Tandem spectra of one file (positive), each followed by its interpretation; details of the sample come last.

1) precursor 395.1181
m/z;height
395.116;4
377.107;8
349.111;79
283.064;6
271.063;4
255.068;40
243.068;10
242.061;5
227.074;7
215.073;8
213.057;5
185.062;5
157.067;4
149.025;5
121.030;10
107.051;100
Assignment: C22H19O7+; most likely C22H18O7 as [M+H]+. No structure assigned. Confidence 0.97. Retention time: 294 s.
Ranked candidates for C22H18O7 [M+H]+: O=C1c2c(O)cc(O)c(Cc3cccc(O)c3)c2OC(c2ccc(O)cc2)C1O 15%; Gericudranin E, O=C1c2c(cc(O)c(Cc3ccc(O)cc3)c2O)OC(c2ccc(O)cc2)C1O 4%; not listed 81%
Peaks: 107.051 C7H7O+; 121.030 C7H5O2+; 213.057 C13H9O3+; 243.068 C14H11O4+; 255.068 C15H11O4+; 271.063 C15H11O5+; 349.111 C21H17O5+; 377.107 C22H17O6+; 395.116 C22H19O7+ (precursor)

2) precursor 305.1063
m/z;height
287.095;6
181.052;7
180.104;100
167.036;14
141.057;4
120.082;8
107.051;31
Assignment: Level 4: C16H17ClN2O2 | [M+H]+. Retention time: 320 s.
Peaks: 107.051 C7H7O+; 120.082 C8H10N+; 167.036 C8H8ClN2+; 180.104 C10H14NO2+; 181.052 C9H10ClN2+; 287.095 C16H16ClN2O+

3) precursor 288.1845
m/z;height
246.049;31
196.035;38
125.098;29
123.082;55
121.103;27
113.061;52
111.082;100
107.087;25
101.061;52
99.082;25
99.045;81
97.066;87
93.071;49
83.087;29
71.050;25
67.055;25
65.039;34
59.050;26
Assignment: The ion is C14H26NO5+. Confidence 0.97. Retention time: 323 s.
Peaks: 59.050 C3H7O+; 65.039 C5H5+; 67.055 C5H7+; 71.050 C4H7O+; 83.087 C6H11+; 93.071 C7H9+; 97.066 C6H9O+; 99.045 C5H7O2+; 99.082 C6H11O+; 101.061 C5H9O2+; 107.087 C8H11+; 111.082 C7H11O+; 113.061 C6H9O2+; 121.103 C9H13+; 123.082 C8H11O+; 125.098 C8H13O+

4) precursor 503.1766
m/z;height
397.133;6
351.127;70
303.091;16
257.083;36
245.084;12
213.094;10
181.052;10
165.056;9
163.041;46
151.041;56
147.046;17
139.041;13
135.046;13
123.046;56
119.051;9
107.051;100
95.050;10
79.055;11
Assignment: C29H27O8+; most likely C29H26O8 as [M+H]+. No structure assigned. Likely class: Diarylheptanoids. Confidence 0.96. Retention time: 339 s.
Peaks: 79.055 C6H7+; 95.050 C6H7O+; 107.051 C7H7O+; 119.051 C8H7O+; 123.046 C7H7O2+; 135.046 C8H7O2+; 139.041 C7H7O3+; 147.046 C9H7O2+; 151.041 C8H7O3+; 163.041 C9H7O3+; 165.056 C9H9O3+; 213.094 C14H13O2+; 257.083 C15H13O4+; 351.127 C21H19O5+; 397.133 C22H21O7+

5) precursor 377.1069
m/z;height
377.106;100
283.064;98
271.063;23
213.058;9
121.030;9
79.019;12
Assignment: C22H17O6+; most likely C22H16O6 as [M+H]+. No structure assigned. Confidence 0.96. Retention time: 344 s.
Ranked candidates for C22H16O6 [M+H]+: O=c1cc(-c2ccc(O)cc2)oc2c(Cc3ccccc3O)c(O)cc(O)c12 (in silico) 8%; O=c1cc(-c2ccc(O)cc2)oc2c(Cc3ccc(O)cc3)c(O)cc(O)c12 5%; not listed 87%
Peaks: 79.019 C5H3O+; 121.030 C7H5O2+; 271.063 C15H11O5+; 283.064 C16H11O5+; 377.106 C22H17O6+ (precursor)

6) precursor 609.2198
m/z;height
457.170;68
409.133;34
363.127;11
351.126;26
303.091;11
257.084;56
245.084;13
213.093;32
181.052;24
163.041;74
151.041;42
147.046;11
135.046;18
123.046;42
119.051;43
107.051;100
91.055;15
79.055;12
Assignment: C36H33O9+; most likely C36H32O9 as [M+H]+. No structure assigned. Confidence 0.93. Retention time: 345 s.
Peaks: 79.055 C6H7+; 91.055 C7H7+; 107.051 C7H7O+; 119.051 C8H7O+; 123.046 C7H7O2+; 135.046 C8H7O2+; 147.046 C9H7O2+; 151.041 C8H7O3+; 181.052 C9H9O4+; 213.093 C14H13O2+; 245.084 C14H13O4+; 257.084 C15H13O4+; 351.126 C21H19O5+; 363.127 C22H19O5+; 409.133 C23H21O7+; 457.170 C28H25O6+

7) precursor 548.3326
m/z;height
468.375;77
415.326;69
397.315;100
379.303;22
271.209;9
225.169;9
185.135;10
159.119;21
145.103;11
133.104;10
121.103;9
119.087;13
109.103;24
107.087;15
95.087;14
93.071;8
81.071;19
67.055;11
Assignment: C27H50NO8S+; most likely C27H46O8S as [M+NH4]+. No structure assigned. Likely class: Steroids and steroid derivatives. Confidence 0.95. Retention time: 349 s.
Peaks: 67.055 C5H7+; 81.071 C6H9+; 93.071 C7H9+; 95.087 C7H11+; 107.087 C8H11+; 109.103 C8H13+; 119.087 C9H11+; 121.103 C9H13+; 133.104 C7H17S+; 185.135 C11H21S+; 225.169 C14H25S+; 397.315 C24H45O2S+; 415.326 C24H47O3S+

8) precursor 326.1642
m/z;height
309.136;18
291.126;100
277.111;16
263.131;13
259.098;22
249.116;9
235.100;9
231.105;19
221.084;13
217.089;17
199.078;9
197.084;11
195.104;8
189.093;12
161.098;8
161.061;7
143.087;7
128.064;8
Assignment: C16H24NO6+; most likely C16H20O6 as [M+NH4]+. No structure assigned. Confidence 0.98. Retention time: 349 s.
Ranked candidates for C16H20O6 [M+NH4]+: COC1=C(OC)C(=O)C(CCC2(C)CCC(=O)O2)=C(C)C1=O 24%; COC1=C(OC)C(=O)C(CC=C(C)CCC(=O)O)=C(C)C1=O 8%; C=CCC1=C(C(C)(C)CC(=O)O)C(=O)C(OC)=C(OC)C1=O 8%; not listed 60%
Peaks: 143.087 C11H11+; 161.061 C10H9O2+; 161.098 C11H13O+; 189.093 C12H13O2+; 199.078 C13H11O2+; 217.089 C13H13O3+; 259.098 C15H15O4+; 263.131 C15H19O4+; 277.111 C15H17O5+; 291.126 C16H19O5+; 309.136 C16H21O6+

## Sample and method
Source: Mus musculus
Acquired on: Q Exactive
Study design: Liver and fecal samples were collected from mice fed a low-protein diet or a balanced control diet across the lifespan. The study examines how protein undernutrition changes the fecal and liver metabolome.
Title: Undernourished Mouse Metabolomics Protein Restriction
